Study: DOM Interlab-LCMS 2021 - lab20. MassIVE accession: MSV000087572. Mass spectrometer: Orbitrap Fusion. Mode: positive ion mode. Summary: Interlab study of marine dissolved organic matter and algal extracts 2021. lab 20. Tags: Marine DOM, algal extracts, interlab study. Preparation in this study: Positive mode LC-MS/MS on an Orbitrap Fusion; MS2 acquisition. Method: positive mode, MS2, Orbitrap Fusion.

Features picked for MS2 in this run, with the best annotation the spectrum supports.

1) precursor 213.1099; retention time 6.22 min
153.0892 ... 100% C9H13O2+ (loss of C2H4O2)
125.0946 ... 60% C8H13O+ (loss of C3H4O3)
181.0837 ... 38% C10H13O3+ (loss of CH4O)
135.0789 ... 19% C9H11O+ (loss of C2H6O3)
163.0734 ... 13% C10H11O2+ (loss of CH6O2)
199.0941 ... 12% C10H15O4+ (loss of CH2)
171.0995 ... 3%
125.0584 ... 2%
-> The ion is C11H17O4+.

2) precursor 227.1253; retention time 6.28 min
149.0943 ... 100% C10H13O+ (loss of C2H6O3)
123.0790 ... 83% C8H11O+ (loss of C4H8O3)
121.0998 ... 79% C9H13+ (loss of C3H6O4)
135.0788 ... 71% C9H11O+ (loss of C3H8O3)
177.0888 ... 53% C11H13O2+ (loss of CH6O2)
153.0891 ... 37% C9H13O2+ (loss of C3H6O2)
227.1251 ... 35% C12H19O4+ (precursor)
195.0991 ... 34% C11H15O3+ (loss of CH4O)
167.0682 ... 29% C9H11O3+ (loss of C3H8O)
163.1097 ... 29% C11H15O+ (loss of CH2O2 + H2O)
-> The ion is C12H19O4+.

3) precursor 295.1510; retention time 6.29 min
295.1494 ... 100% C16H23O5+ (precursor)
203.1042 ... 54% C13H15O2+ (loss of C3H8O3)
177.0889 ... 48% C11H13O2+ (loss of C5H10O3)
235.1299 ... 44% C14H19O3+ (loss of C2H4O2)
217.1197 ... 43% C14H17O2+ (loss of C2H6O3)
221.1145 ... 42% C13H17O3+ (loss of C3H6O2)
263.1238 ... 35% C15H19O4+ (loss of CH4O)
175.1096 ... 33% C12H15O+ (loss of C4H8O4)
205.0833 ... 27% C12H13O3+ (loss of C4H10O2)
175.0733 ... 25% C11H11O2+ (loss of C5H12O3)
-> The ion is C16H23O5+.

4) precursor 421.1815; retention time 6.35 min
421.1787 ... 100% C22H29O8+ (precursor)
389.1550 ... 23% C21H25O7+ (loss of CH4O)
343.1498 ... 21% C20H23O5+ (loss of C2H6O3)
403.1701 ... 20% C22H27O7+ (loss of H2O)
371.1443 ... 16% C21H23O6+ (loss of CH6O2)
329.1337 ... 15% C19H21O5+ (loss of C3H8O3)
283.1297 ... 15% C18H19O3+ (loss of C4H10O5)
361.1593 ... 15% C20H25O6+ (loss of C2H4O2)
311.1239 ... 12% C19H19O4+ (loss of C3H10O4)
315.1553 ... 11% C19H23O4+ (loss of C3H6O4)
-> The ion is C22H29O8+.

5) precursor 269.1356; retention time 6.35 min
195.0991 ... 100% C11H15O3+ (loss of C3H6O2)
237.1092 ... 43% C13H17O4+ (loss of CH4O)
167.1046 ... 34% C10H15O2+ (loss of C4H6O3)
209.1147 ... 19% C12H17O3+ (loss of C2H4O2)
149.0943 ... 16% C10H13O+ (loss of C4H8O4)
177.0889 ... 13% C11H13O2+ (loss of C3H8O3)
269.1349 ... 13% C14H21O5+ (precursor)
139.1101 ... 11% C9H15O+ (loss of C5H6O4)
135.0789 ... 9% C9H11O+ (loss of C5H10O4)
191.1044 ... 7% C12H15O2+ (loss of C2H6O3)
-> C14H21O5+; most likely C14H20O5 as [M+H]+. No structure assigned.

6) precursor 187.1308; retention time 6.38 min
127.1101 ... 100% C8H15O+ (loss of C2H4O2)
173.1151 ... 96% C9H17O3+ (loss of CH2)
155.1046 ... 55% C9H15O2+ (loss of CH4O)
137.0944 ... 50% C9H13O+ (loss of CH6O2)
159.0783 ... 24%
131.0840 ... 17%
172.0865 ... 16%
137.0580 ... 12%
159.1147 ... 11%
145.0992 ... 11%
-> C10H19O3+; most likely C10H18O3 as [M+H]+. No structure assigned.

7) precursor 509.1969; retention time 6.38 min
509.1944 ... 100% C25H33O11+ (precursor)
459.1603 ... 15% C24H27O9+ (loss of CH6O2)
477.1711 ... 14% C24H29O10+ (loss of CH4O)
431.1657 ... 13% C23H27O8+ (loss of C2H6O3)
417.1501 ... 11% C22H25O8+ (loss of C3H8O3)
399.1397 ... 11% C22H23O7+ (loss of C3H10O4)
459.1970 ... 11%
491.1858 ... 11% C25H31O10+ (loss of H2O)
449.1761 ... 10% C23H29O9+ (loss of C2H4O2)
371.1446 ... 9% C21H23O6+ (loss of C4H10O5)
-> Tentative composition C25H33O11+.

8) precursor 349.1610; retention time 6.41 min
349.1593 ... 100% C19H25O6+ (precursor)
271.1297 ... 31% C17H19O3+ (loss of C2H6O3)
289.1399 ... 30% C17H21O4+ (loss of C2H4O2)
229.1196 ... 24% C15H17O2+ (loss of C4H8O4)
331.1496 ... 24% C19H23O5+ (loss of H2O)
243.1351 ... 23% C16H19O2+ (loss of C3H6O4)
317.1340 ... 22% C18H21O5+ (loss of CH4O)
257.1141 ... 19% C16H17O3+ (loss of C3H8O3)
303.1555 ... 18% C18H23O4+ (loss of CH2O2)
215.1041 ... 18% C14H15O2+ (loss of C5H10O4)
-> The ion is C19H25O6+.

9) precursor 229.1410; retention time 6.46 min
179.1044 ... 100% C11H15O2+ (loss of CH6O2)
151.1099 ... 75% C10H15O+ (loss of C2H6O3)
133.0996 ... 49% C10H13+ (loss of C2H8O4)
211.1302 ... 20% C12H19O3+ (loss of H2O)
161.0941 ... 13% C11H13O+ (loss of CH8O3)
183.1357 ... 5% C11H19O2+ (loss of CH2O2)
197.1147 ... 4% C11H17O3+ (loss of CH4O)
123.1154 ... 4% C9H15+ (loss of C3H6O4)
137.0944 ... 4%
215.1251 ... 3%
-> C12H21O4+; most likely C12H20O4 as [M+H]+. No structure assigned.

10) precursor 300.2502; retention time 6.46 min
300.2493 ... 100% C17H34NO3+ (precursor)
200.1620 ... 13% C11H22NO2+ (loss of C6H12O)
187.1304 ... 11% C10H19O3+ (loss of C7H15N)
201.1458 ... 10% C11H21O3+ (loss of C6H13N)
125.0945 ... 8% C8H13O+ (loss of C9H21NO2)
168.1362 ... 7% C10H18NO+ (loss of C7H16O2)
268.1504 ... 6%
214.1773 ... 4% C12H24NO2+ (loss of C5H10O)
251.1982 ... 4% C16H27O2+ (loss of CH7NO)
251.1251 ... 3%
-> Tentative composition C17H34NO3+.

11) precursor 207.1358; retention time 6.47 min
207.1354 ... 100% C13H19O2+ (precursor)
151.0735 ... 76% C9H11O2+ (loss of C4H8)
189.1250 ... 21% C13H17O+ (loss of H2O)
147.1150 ... 18% C11H15+ (loss of C2H4O2)
147.0786 ... 17% C10H11O+ (loss of C3H8O)
165.1254 ... 16% C11H17O+ (loss of C2H2O)
123.0790 ... 14% C8H11O+ (loss of C5H8O)
149.0943 ... 11% C10H13O+ (loss of C3H6O)
133.0996 ... 10% C10H13+ (loss of C3H6O2)
161.0942 ... 8% C11H13O+ (loss of C2H6O)
-> The ion is C13H19O2+.

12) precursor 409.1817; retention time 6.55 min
409.1789 ... 100% C21H29O8+ (precursor)
331.1499 ... 46% C19H23O5+ (loss of C2H6O3)
377.1551 ... 43% C20H25O7+ (loss of CH4O)
317.1341 ... 36% C18H21O5+ (loss of C3H8O3)
359.1444 ... 34% C20H23O6+ (loss of CH6O2)
299.1241 ... 34% C18H19O4+ (loss of C3H10O4)
271.1295 ... 33% C17H19O3+ (loss of C4H10O5)
391.1704 ... 32% C21H27O7+ (loss of H2O)
257.1140 ... 27% C16H17O3+ (loss of C5H12O5)
313.1395 ... 27% C19H21O4+ (loss of C2H8O4)
-> C21H29O8+; most likely C21H28O8 as [M+H]+. No structure assigned.

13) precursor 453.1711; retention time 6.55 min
453.1683 ... 100% C22H29O10+ (precursor)
421.1443 ... 22% C21H25O9+ (loss of CH4O)
403.1705 ... 19%
361.1233 ... 16% C19H21O7+ (loss of C3H8O3)
375.1395 ... 16% C20H23O7+ (loss of C2H6O3)
343.1499 ... 15% C20H23O5+ (loss of C2H6O5)
435.1963 ... 15%
315.1194 ... 14% C18H19O5+ (loss of C4H10O5)
403.1342 ... 14% C21H23O8+ (loss of CH6O2)
421.1807 ... 14%
-> C22H29O10+; most likely C22H28O10 as [M+H]+. No structure assigned.

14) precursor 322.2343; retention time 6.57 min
322.2336 ... 100% C19H32NO3+ (precursor)
304.2234 ... 25% C19H30NO2+ (loss of H2O)
290.2079 ... 20% C18H28NO2+ (loss of CH4O)
272.1975 ... 3% C18H26NO+ (loss of CH6O2)
218.0502 ... 3%
290.1058 ... 2%
262.2133 ... 2% C17H28NO+ (loss of C2H4O2)
217.0467 ... 1%
290.1349 ... 1%
195.0894 ... 1%
-> C19H32NO3+; most likely C19H31NO3 as [M+H]+. No structure assigned.
Candidates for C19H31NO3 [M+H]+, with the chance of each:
10% Penicolinate D, COC(=O)c1ccc(CCCCCCCCCCC(C)O)cn1
3% CCCCCCCCC1CCC(O)c2[nH]c(C)c(OC)c(=O)c21
87% other

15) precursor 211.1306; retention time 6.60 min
151.1099 ... 100% C10H15O+ (loss of C2H4O2)
133.0996 ... 95% C10H13+ (loss of C2H6O3)
179.1045 ... 77% C11H15O2+ (loss of CH4O)
121.0998 ... 68% C9H13+ (loss of C3H6O3)
137.0945 ... 56% C9H13O+ (loss of C3H6O2)
211.1303 ... 48% C12H19O3+ (precursor)
151.0735 ... 41% C9H11O2+ (loss of C3H8O)
121.0634 ... 37% C8H9O+ (loss of C4H10O2)
193.1199 ... 37% C12H17O2+ (loss of H2O)
161.0941 ... 35% C11H13O+ (loss of CH6O2)
-> The ion is C12H19O3+.

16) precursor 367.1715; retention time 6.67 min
367.1694 ... 100% C19H27O7+ (precursor)
289.1401 ... 42% C17H21O4+ (loss of C2H6O3)
307.1499 ... 41% C17H23O5+ (loss of C2H4O2)
335.1443 ... 38% C18H23O6+ (loss of CH4O)
275.1245 ... 37% C16H19O4+ (loss of C3H8O3)
229.1197 ... 33% C15H17O2+ (loss of C4H10O5)
317.1346 ... 33% C18H21O5+ (loss of CH6O2)
257.1141 ... 28% C16H17O3+ (loss of C3H10O4)
247.1299 ... 25% C15H19O3+ (loss of C4H8O4)
215.1040 ... 24% C14H15O2+ (loss of C5H12O5)
-> The ion is C19H27O7+.

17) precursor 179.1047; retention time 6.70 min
133.0996 ... 100% C10H13+ (loss of CH2O2)
179.1044 ... 89% C11H15O2+ (precursor)
161.0941 ... 55% C11H13O+ (loss of H2O)
151.1099 ... 44% C10H15O+ (loss of CO)
121.0634 ... 17% C8H9O+ (loss of C3H6O)
137.9858 ... 5%
137.0581 ... 5% C8H9O2+ (loss of C3H6)
131.0840 ... 5% C10H11+ (loss of CH4O2)
137.0945 ... 4% C9H13O+ (loss of C2H2O)
163.1290 ... 4%
-> C11H15O2+; most likely C11H14O2 as [M+H]+. No structure assigned.

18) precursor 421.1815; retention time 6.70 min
421.1789 ... 100% C22H29O8+ (precursor)
389.1551 ... 19% C21H25O7+ (loss of CH4O)
343.1500 ... 17% C20H23O5+ (loss of C2H6O3)
361.1601 ... 15% C20H25O6+ (loss of C2H4O2)
329.1341 ... 14% C19H21O5+ (loss of C3H8O3)
403.1703 ... 14% C22H27O7+ (loss of H2O)
371.1447 ... 13% C21H23O6+ (loss of CH6O2)
311.1243 ... 11% C19H19O4+ (loss of C3H10O4)
283.1298 ... 10% C18H19O3+ (loss of C4H10O5)
301.1396 ... 10% C18H21O4+ (loss of C4H8O4)
-> The ion is C22H29O8+.

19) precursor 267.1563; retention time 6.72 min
207.1354 ... 100% C13H19O2+ (loss of C2H4O2)
235.1300 ... 89% C14H19O3+ (loss of CH4O)
267.1558 ... 71% C15H23O4+ (precursor)
217.1197 ... 44% C14H17O2+ (loss of CH6O2)
193.1199 ... 26% C12H17O2+ (loss of C3H6O2)
189.1251 ... 23% C13H17O+ (loss of C2H6O3)
151.1099 ... 16% C10H15O+ (loss of C5H8O3)
151.0735 ... 15% C9H11O2+ (loss of C6H12O2)
123.0790 ... 11% C8H11O+ (loss of C7H12O3)
207.0993 ... 10% C12H15O3+ (loss of C3H8O)
-> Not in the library, but it fragments like Methyl jasmonate (CCC=CCC1C(=O)CCC1CC(=O)OC) offset by +42.0106 = +C2H2O. Formula C15H22O4, [M+H]+. Suggests an acetyl group added. The formula is firmer than the structure.

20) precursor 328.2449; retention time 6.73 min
328.2443 ... 100% C18H34NO4+ (precursor)
158.1157 ... 68% C8H16NO2+ (loss of C10H18O2)
176.1260 ... 38% C8H18NO3+ (loss of C10H16O)
311.2180 ... 11% C18H31O4+ (loss of NH3)
141.0894 ... 7% C8H13O2+ (loss of C10H21NO2)
310.2339 ... 3% C18H32NO3+ (loss of H2O)
140.1054 ... 2%
153.1256 ... 2%
-> The ion is C18H34NO4+.

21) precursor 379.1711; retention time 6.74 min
379.1691 ... 100% C20H27O7+ (precursor)
301.1399 ... 23% C18H21O4+ (loss of C2H6O3)
329.1345 ... 20% C19H21O5+ (loss of CH6O2)
347.1440 ... 20% C19H23O6+ (loss of CH4O)
287.1243 ... 18% C17H19O4+ (loss of C3H8O3)
319.1498 ... 18% C18H23O5+ (loss of C2H4O2)
347.2369 ... 16%
241.1193 ... 15% C16H17O2+ (loss of C4H10O5)
361.1596 ... 15% C20H25O6+ (loss of H2O)
259.1296 ... 14% C16H19O3+ (loss of C4H8O4)
-> The ion is C20H27O7+.

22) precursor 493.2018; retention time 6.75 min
493.1995 ... 100% C25H33O10+ (precursor)
461.1760 ... 14% C24H29O9+ (loss of CH4O)
475.1905 ... 12% C25H31O9+ (loss of H2O)
415.1709 ... 11% C23H27O7+ (loss of C2H6O3)
443.1656 ... 10% C24H27O8+ (loss of CH6O2)
401.1551 ... 9% C22H25O7+ (loss of C3H8O3)
397.1599 ... 9% C23H25O6+ (loss of C2H8O4)
475.2279 ... 8%
383.1447 ... 8% C22H23O6+ (loss of C3H10O4)
337.1398 ... 7%
-> Tentative composition C25H33O10+.

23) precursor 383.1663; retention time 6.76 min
383.1634 ... 100% C19H27O8+ (precursor)
291.1189 ... 41% C16H19O5+ (loss of C3H8O3)
273.1089 ... 38% C16H17O4+ (loss of C3H10O4)
351.1393 ... 37% C18H23O7+ (loss of CH4O)
305.1344 ... 36% C17H21O5+ (loss of C2H6O3)
245.1142 ... 35% C15H17O3+ (loss of C4H10O5)
333.1291 ... 32% C18H21O6+ (loss of CH6O2)
231.0987 ... 31% C14H15O3+ (loss of C5H12O5)
319.1136 ... 28% C17H19O6+ (loss of C2H8O2)
263.1245 ... 24% C15H19O4+ (loss of C4H8O4)
-> C19H27O8+; most likely C19H26O8 as [M+H]+. No structure assigned.

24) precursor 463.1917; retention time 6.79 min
463.1894 ... 100% C24H31O9+ (precursor)
431.1658 ... 13% C23H27O8+ (loss of CH4O)
385.1603 ... 9% C22H25O6+ (loss of C2H6O3)
445.1807 ... 8% C24H29O8+ (loss of H2O)
371.1447 ... 7% C21H23O6+ (loss of C3H8O3)
325.1400 ... 7% C20H21O4+ (loss of C4H10O5)
413.1554 ... 7% C23H25O7+ (loss of CH6O2)
403.1709 ... 7% C22H27O7+ (loss of C2H4O2)
353.1343 ... 7% C21H21O5+ (loss of C3H10O4)
445.2176 ... 6%
-> The ion is C24H31O9+.

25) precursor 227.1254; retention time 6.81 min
195.0992 ... 100% C11H15O3+ (loss of CH4O)
167.1046 ... 94% C10H15O2+ (loss of C2H4O2)
153.0892 ... 88% C9H13O2+ (loss of C3H6O2)
131.0840 ... 78% C10H11+ (loss of C2H8O4)
149.0943 ... 73% C10H13O+ (loss of C2H6O3)
125.0947 ... 66% C8H13O+ (loss of C4H6O3)
121.0998 ... 47% C9H13+ (loss of C3H6O4)
139.1101 ... 40% C9H15O+ (loss of C3H4O3)
213.1096 ... 39% C11H17O4+ (loss of CH2)
177.0889 ... 24% C11H13O2+ (loss of CH6O2)
-> The ion is C12H19O4+.

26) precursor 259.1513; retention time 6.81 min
195.0992 ... 100% C11H15O3+ (loss of C2H8O2)
213.1096 ... 87% C11H17O4+ (loss of C2H6O)
149.0943 ... 78% C10H13O+ (loss of C3H10O4)
153.0891 ... 75% C9H13O2+ (loss of C4H10O3)
131.0840 ... 67% C10H11+ (loss of C3H12O5)
167.1046 ... 58% C10H15O2+ (loss of C3H8O3)
121.0998 ... 49% C9H13+ (loss of C4H10O5)
125.0946 ... 37% C8H13O+ (loss of C5H10O4)
139.1101 ... 36% C9H15O+ (loss of C4H8O4)
181.1201 ... 28% C11H17O2+ (loss of C2H6O3)
-> C13H23O5+; most likely C13H22O5 as [M+H]+. No structure assigned.

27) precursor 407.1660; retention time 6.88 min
407.1638 ... 100% C21H27O8+ (precursor)
375.1395 ... 19% C20H23O7+ (loss of CH4O)
329.1347 ... 16% C19H21O5+ (loss of C2H6O3)
315.1190 ... 13% C18H19O5+ (loss of C3H8O3)
347.1441 ... 12% C19H23O6+ (loss of C2H4O2)
287.1244 ... 11% C17H19O4+ (loss of C4H8O4)
389.1918 ... 11%
269.1141 ... 10% C17H17O3+ (loss of C4H10O5)
357.1653 ... 10%
357.1289 ... 10% C20H21O6+ (loss of CH6O2)
-> The ion is C21H27O8+.

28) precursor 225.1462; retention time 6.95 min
225.1457 ... 100% C13H21O3+ (precursor)
193.1199 ... 51% C12H17O2+ (loss of CH4O)
165.1253 ... 42% C11H17O+ (loss of C2H4O2)
165.0890 ... 41% C10H13O2+ (loss of C3H8O)
147.1151 ... 39% C11H15+ (loss of C2H6O3)
149.0943 ... 34% C10H13O+ (loss of C3H8O2)
151.0735 ... 30% C9H11O2+ (loss of C4H10O)
123.0790 ... 27% C8H11O+ (loss of C5H10O2)
147.0787 ... 21% C10H11O+ (loss of C3H10O2)
137.0944 ... 20% C9H13O+ (loss of C4H8O2)
-> The ion is C13H21O3+.

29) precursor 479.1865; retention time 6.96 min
479.1837 ... 100% C24H31O10+ (precursor)
447.1602 ... 13% C23H27O9+ (loss of CH4O)
447.1970 ... 10%
429.1859 ... 9%
401.1552 ... 9% C22H25O7+ (loss of C2H6O3)
461.2123 ... 8%
461.1747 ... 8% C24H29O9+ (loss of H2O)
429.1498 ... 7% C23H25O8+ (loss of CH6O2)
401.1911 ... 7% C23H29O6+ (loss of CH2O4)
387.1398 ... 7% C21H23O7+ (loss of C3H8O3)
-> C24H31O10+; most likely C24H30O10 as [M+H]+. No structure assigned.

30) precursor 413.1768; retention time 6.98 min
303.1189 ... 100% C17H19O5+ (loss of C3H10O4)
321.1289 ... 97% C17H21O6+ (loss of C3H8O3)
363.1391 ... 81% C19H23O7+ (loss of CH6O2)
275.1246 ... 81% C16H19O4+ (loss of C4H10O5)
289.1036 ... 81%
335.1435 ... 78%
261.1092 ... 77% C15H17O4+ (loss of C5H12O5)
381.1477 ... 68%
257.1140 ... 67%
243.0986 ... 66%
-> C20H29O9+; most likely C20H28O9 as [M+H]+. No structure assigned.

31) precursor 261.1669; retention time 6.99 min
133.0996 ... 100% C10H13+ (loss of C3H12O5)
179.1044 ... 96% C11H15O2+ (loss of C2H10O3)
161.0941 ... 52% C11H13O+ (loss of C2H12O4)
151.1099 ... 51% C10H15O+ (loss of C3H10O4)
211.1302 ... 21% C12H19O3+ (loss of CH6O2)
143.0838 ... 11% C11H11+ (loss of C2H14O5)
183.1357 ... 10% C11H19O2+ (loss of C2H6O3)
197.1147 ... 7% C11H17O3+ (loss of C2H8O2)
215.1251 ... 6% C11H19O4+ (loss of C2H6O)
201.0884 ... 5%
-> C13H25O5+; most likely C13H24O5 as [M+H]+. No structure assigned.

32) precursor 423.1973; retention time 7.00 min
423.1938 ... 100% C22H31O8+ (precursor)
391.1703 ... 44% C21H27O7+ (loss of CH4O)
345.1653 ... 37% C20H25O5+ (loss of C2H6O3)
373.1598 ... 36% C21H25O6+ (loss of CH6O2)
331.1498 ... 32% C19H23O5+ (loss of C3H8O3)
313.1393 ... 29% C19H21O4+ (loss of C3H10O4)
391.1340 ... 28%
405.1857 ... 27% C22H29O7+ (loss of H2O)
285.1451 ... 26% C18H21O3+ (loss of C4H10O5)
345.1290 ... 22% C19H21O6+ (loss of C3H10O2)
-> C22H31O8+; most likely C22H30O8 as [M+H]+. No structure assigned.

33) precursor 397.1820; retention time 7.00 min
287.1242 ... 100% C17H19O4+ (loss of C3H10O4)
397.1789 ... 97% C20H29O8+ (precursor)
259.1297 ... 92% C16H19O3+ (loss of C4H10O5)
319.1494 ... 87% C18H23O5+ (loss of C2H6O3)
305.1343 ... 87% C17H21O5+ (loss of C3H8O3)
365.1547 ... 85% C19H25O7+ (loss of CH4O)
347.1445 ... 85% C19H23O6+ (loss of CH6O2)
245.1142 ... 58% C15H17O3+ (loss of C5H12O5)
301.1395 ... 56% C18H21O4+ (loss of C2H8O4)
337.1595 ... 53% C18H25O6+ (loss of C2H4O2)
-> C20H29O8+; most likely C20H28O8 as [M+H]+. No structure assigned.

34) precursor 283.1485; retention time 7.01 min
283.1481 ... 100% C13H24NaO5+ (precursor)
205.1198 ... 12% C13H17O2+ (loss of H7NaO3)
191.1042 ... 11% C12H15O2+ (loss of CH9NaO3)
163.1098 ... 10% C11H15O+ (loss of C2H9NaO4)
223.1302 ... 9% C13H19O3+ (loss of H5NaO2)
163.0734 ... 9% C10H11O2+ (loss of C3H13NaO3)
251.1246 ... 8%
177.0889 ... 8% C11H13O2+ (loss of C2H11NaO3)
191.0678 ... 7%
149.0943 ... 7% C10H13O+ (loss of C3H11NaO4)
-> C13H24NaO5+; most likely C13H24O5 as [M+Na]+. No structure assigned. This ion alone may not settle the call.

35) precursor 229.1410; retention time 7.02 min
133.0996 ... 100% C10H13+ (loss of C2H8O4)
151.1099 ... 64% C10H15O+ (loss of C2H6O3)
215.1251 ... 60% C11H19O4+ (loss of CH2)
179.1044 ... 35% C11H15O2+ (loss of CH6O2)
161.0941 ... 34% C11H13O+ (loss of CH8O3)
137.0944 ... 34% C9H13O+ (loss of C3H8O3)
211.1302 ... 31% C12H19O3+ (loss of H2O)
165.0890 ... 28% C10H13O2+ (loss of C2H8O2)
123.1154 ... 12% C9H15+ (loss of C3H6O4)
197.1148 ... 11% C11H17O3+ (loss of CH4O)
-> The ion is C12H21O4+.

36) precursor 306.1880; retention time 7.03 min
165.0890 ... 100% C10H13O2+ (loss of C4H15NO4)
179.1044 ... 71% C11H15O2+ (loss of C3H13NO4)
229.1406 ... 61% C12H21O4+ (loss of C2H7NO2)
189.1098 ... 56% C9H17O4+ (loss of C5H11NO2)
225.1093 ... 47% C12H17O4+ (loss of C2H11NO2)
193.0835 ... 45% C11H13O3+ (loss of C3H15NO3)
147.0787 ... 45% C10H11O+ (loss of C4H17NO5)
211.0939 ... 32% C11H15O4+ (loss of C3H13NO2)
197.1148 ... 23% C11H17O3+ (loss of C3H11NO3)
257.1351 ... 18% C13H21O5+ (loss of CH7NO)
-> C14H28NO6+; most likely C14H24O6 as [M+NH4]+. No structure assigned.
Candidates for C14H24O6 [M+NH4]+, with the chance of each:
5% trimethyl octane-1,1,8-tricarboxylate, COC(=O)CCCCCCCC(C(=O)OC)C(=O)OC
5% COC(=O)CCCCCCC(=O)CC(OC)C(=O)OC (in silico)
3% trimethyl octane-1,2,8-tricarboxylate, COC(=O)CCCCCCC(CC(=O)OC)C(=O)OC
87% other

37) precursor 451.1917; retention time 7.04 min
451.1891 ... 100% C23H31O9+ (precursor)
419.1653 ... 20% C22H27O8+ (loss of CH4O)
401.1552 ... 15% C22H25O7+ (loss of CH6O2)
373.1604 ... 15% C21H25O6+ (loss of C2H6O3)
359.1448 ... 12% C20H23O6+ (loss of C3H8O3)
433.1806 ... 11% C23H29O8+ (loss of H2O)
341.1344 ... 11% C20H21O5+ (loss of C3H10O4)
313.1397 ... 11% C19H21O4+ (loss of C4H10O5)
391.1696 ... 10% C21H27O7+ (loss of C2H4O2)
387.1396 ... 10% C21H23O7+ (loss of C2H8O2)
-> The ion is C23H31O9+.

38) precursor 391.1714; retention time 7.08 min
391.1690 ... 100% C21H27O7+ (precursor)
149.0215 ... 55% C8H5O3+
359.1440 ... 22% C20H23O6+ (loss of CH4O)
331.1501 ... 20% C19H23O5+ (loss of C2H4O2)
313.1399 ... 18% C19H21O4+ (loss of C2H6O3)
373.1603 ... 16% C21H25O6+ (loss of H2O)
299.1241 ... 16% C18H19O4+ (loss of C3H8O3)
271.1295 ... 14% C17H19O3+ (loss of C4H8O4)
285.1452 ... 13% C18H21O3+ (loss of C3H6O4)
253.1192 ... 13% C17H17O2+ (loss of C4H10O5)
-> The ion is C21H27O7+.
